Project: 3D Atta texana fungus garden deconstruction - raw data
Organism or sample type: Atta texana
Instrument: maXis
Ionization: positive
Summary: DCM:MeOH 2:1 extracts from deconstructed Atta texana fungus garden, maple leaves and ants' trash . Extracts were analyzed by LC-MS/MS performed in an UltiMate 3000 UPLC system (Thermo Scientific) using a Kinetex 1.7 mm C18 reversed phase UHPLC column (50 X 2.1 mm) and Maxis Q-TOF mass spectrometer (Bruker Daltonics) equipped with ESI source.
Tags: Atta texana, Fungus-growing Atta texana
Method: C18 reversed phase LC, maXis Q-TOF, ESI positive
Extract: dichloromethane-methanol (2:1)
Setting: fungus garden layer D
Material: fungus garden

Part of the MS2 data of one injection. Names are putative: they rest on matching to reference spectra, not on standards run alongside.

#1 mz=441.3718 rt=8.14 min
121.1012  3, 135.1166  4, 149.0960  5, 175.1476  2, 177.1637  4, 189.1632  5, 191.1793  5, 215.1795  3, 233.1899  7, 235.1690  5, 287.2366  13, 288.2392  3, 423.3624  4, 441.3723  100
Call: Tentative: 11-oxo-alpha-amyrin (C30H48O2, [M+H]+), CC1CCC2(C)CCC3(C)C(=CC(=O)C4C5(C)CCC(O)C(C)(C)C5CCC43C)C2C1C, or a close isomer. (Lipids and lipid-like molecules / Prenol lipids).
Peak assignments: 441.3723 C30H49O2+ precursor | 423.3624 C30H47O+ | 287.2366 C20H31O+ | 235.1690 C15H23O2+ | 233.1899 C16H25O+ | 215.1795 C16H23+ | 191.1793 C14H23+ | 189.1632 C14H21+ | 177.1637 C13H21+ | 175.1476 C13H19+ | 149.0960 C10H13O+ | 135.1166 C10H15+ | 121.1012 C9H13+

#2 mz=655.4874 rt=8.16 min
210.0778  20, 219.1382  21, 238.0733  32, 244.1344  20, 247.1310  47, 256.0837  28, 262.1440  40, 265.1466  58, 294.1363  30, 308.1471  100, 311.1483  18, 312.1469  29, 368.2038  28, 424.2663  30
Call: Unassigned.

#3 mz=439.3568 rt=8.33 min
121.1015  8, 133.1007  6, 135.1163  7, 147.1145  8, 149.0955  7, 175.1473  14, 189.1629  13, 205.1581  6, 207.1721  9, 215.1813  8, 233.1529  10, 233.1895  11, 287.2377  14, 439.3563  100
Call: C30H47O2+; most likely C30H46O2 as [M+H]+. No structure assigned. Likely class: Prenol lipids.
Peak assignments: 439.3563 C30H47O2+ precursor | 287.2377 C20H31O+ | 233.1895 C16H25O+ | 233.1529 C15H21O2+ | 205.1581 C14H21O+ | 189.1629 C14H21+ | 175.1473 C13H19+ | 149.0955 C10H13O+ | 135.1163 C10H15+ | 133.1007 C10H13+ | 121.1015 C9H13+

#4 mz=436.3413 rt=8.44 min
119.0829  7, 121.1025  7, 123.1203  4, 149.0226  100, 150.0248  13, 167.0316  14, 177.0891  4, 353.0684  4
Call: Composition C26H46NO4+; not identified further. Likely class: Benzene and substituted derivatives.
Peak assignments: 149.0226 C8H5O3+
Ranked candidates for C26H42O4 [M+NH4]+: Dinonyl phthalate, CCCCCCCCCOC(=O)c1ccccc1C(=O)OCCCCCCCCC 0.08 | 2-octadecoxycarbonylbenzoic acid, CCCCCCCCCCCCCCCCCCOC(=O)c1ccccc1C(=O)O 0.04 | Octyl decyl phthalate, CCCCCCCCCCOC(=O)c1ccccc1C(=O)OCCCCCCCC 0.03 | bis(2-ethylheptyl) benzene-1,2-dicarboxylate, CCCCCC(CC)COC(=O)c1ccccc1C(=O)OCC(CC)CCCCC 0.03 | other 0.82

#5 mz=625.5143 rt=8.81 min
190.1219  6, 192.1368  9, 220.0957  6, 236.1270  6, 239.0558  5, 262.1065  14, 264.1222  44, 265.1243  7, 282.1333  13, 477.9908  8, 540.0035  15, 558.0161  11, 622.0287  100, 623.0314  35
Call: No annotation.

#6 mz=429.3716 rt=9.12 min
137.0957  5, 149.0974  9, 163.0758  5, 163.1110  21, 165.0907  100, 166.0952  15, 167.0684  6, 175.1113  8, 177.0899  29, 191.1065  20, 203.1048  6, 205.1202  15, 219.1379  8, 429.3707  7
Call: Composition C29H49O2+; not identified further. Likely class: Prenol lipids.
Peak assignments: 429.3707 C29H49O2+ precursor | 219.1379 C14H19O2+ | 191.1065 C12H15O2+ | 177.0899 C11H13O2+ | 175.1113 C12H15O+ | 165.0907 C10H13O2+ | 163.1110 C11H15O+ | 163.0758 C10H11O2+ | 137.0957 C9H13O+
Ranked candidates for C29H48O2 [M+H]+: Cc1c(C)c2c(c(C)c1O)CCC(C)(C=CCC(C)CCCC(C)CCCC(C)C)O2 0.26 | other 0.74
